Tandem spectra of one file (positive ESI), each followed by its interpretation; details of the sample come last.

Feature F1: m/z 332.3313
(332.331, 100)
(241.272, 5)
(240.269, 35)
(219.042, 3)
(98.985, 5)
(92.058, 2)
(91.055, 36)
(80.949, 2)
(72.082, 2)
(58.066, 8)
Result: [M]+ of C23H42N: Benzyl-dimethyl-tetradecylammonium, CCCCCCCCCCCCCC[N+](C)(C)Cc1ccccc1, or an isomer much like it. Likely class: Benzene and substituted derivatives. tR 138 s.
Candidates for C23H42N [M]+, with the chance of each: Benzyl-dimethyl-tetradecylammonium, CCCCCCCCCCCCCC[N+](C)(C)Cc1ccccc1 (0.94); not listed (0.06)

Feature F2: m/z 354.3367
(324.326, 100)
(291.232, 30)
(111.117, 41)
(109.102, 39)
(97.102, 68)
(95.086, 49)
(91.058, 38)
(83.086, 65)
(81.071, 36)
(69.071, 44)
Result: Fragment formulas: 324.326 C21H42NO+, 97.102 C7H13+. The ion is C22H44NO2+. tR 283 s.

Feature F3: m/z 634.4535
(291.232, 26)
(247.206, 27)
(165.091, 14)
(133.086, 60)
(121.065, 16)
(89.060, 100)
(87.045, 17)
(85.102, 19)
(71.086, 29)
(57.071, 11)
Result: [M+NH4]+, C33H60O10, C(CCC)CCCCCc1ccc(OCCOCCOCCOCCOCCOCCOCCOCCOCCO)cc1, Nonoxynol-9 [level 2]. Compound class: Phenol ethers. tR 148 s.

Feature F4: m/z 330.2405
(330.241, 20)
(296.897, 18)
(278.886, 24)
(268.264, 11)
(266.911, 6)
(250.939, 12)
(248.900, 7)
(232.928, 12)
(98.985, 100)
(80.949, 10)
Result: The ion is C19H33NNaO2+. This ion alone may not settle the call. tR 205 s.

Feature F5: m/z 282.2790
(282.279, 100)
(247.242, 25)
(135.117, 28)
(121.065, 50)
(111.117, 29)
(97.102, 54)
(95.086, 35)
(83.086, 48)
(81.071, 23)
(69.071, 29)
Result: Fragment formulas: 97.102 C7H13+, 95.086 C7H11+, 83.086 C6H11+, 69.071 C5H9+. [M+H]+ of FA 18:1 amide, C18H35NO; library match, given at the level the spectrum supports. tR 318 s.

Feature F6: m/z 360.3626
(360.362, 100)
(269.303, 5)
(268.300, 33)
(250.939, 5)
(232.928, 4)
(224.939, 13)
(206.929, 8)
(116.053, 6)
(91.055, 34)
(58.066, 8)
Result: Main product ions: 268.300 C18H38N+, 91.055 C7H7+, 58.066 C3H8N+. The ion is C25H46N+. tR 207 s.

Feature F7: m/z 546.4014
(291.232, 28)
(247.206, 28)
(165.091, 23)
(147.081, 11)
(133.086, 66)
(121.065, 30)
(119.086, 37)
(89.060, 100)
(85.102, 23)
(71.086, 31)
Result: Peaks explained: 291.232 C19H31O2+, 247.206 C17H27O+, 121.065 C8H9O+, 119.086 C9H11+, 85.102 C6H13+, 71.086 C5H11+. C29H56NO8+; most likely C29H52O8 as [M+NH4]+. No structure assigned. tR 156 s.
Candidates for C29H52O8 [M+NH4]+, with the chance of each: CCCCCCCCCc1ccc(OCCOCCOCCOCCOCCOCCOCCO)cc1 (0.49); CCCCCCC(C)(C)c1ccc(OCCOCCOCCOCCOCCOCCOCCO)cc1 (0.06); CCC(C)CCC(CC)c1ccc(OCCOCCOCCOCCOCCOCCOCCO)cc1 (0.05); CC(C)CCCCCCc1ccc(OCCOCCOCCOCCOCCOCCOCCO)cc1 (0.03); not listed (0.37)

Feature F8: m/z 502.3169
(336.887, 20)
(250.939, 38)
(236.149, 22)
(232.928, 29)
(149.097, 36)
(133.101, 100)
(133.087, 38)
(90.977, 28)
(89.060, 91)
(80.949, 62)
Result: The ion is C29H44NO6+. tR 193 s.

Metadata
Source: Mus musculus
Mass spectrometer: Q Exactive Plus
Strain: Neuro-2a
Material: cells
Treatment: imidacloprid
Title: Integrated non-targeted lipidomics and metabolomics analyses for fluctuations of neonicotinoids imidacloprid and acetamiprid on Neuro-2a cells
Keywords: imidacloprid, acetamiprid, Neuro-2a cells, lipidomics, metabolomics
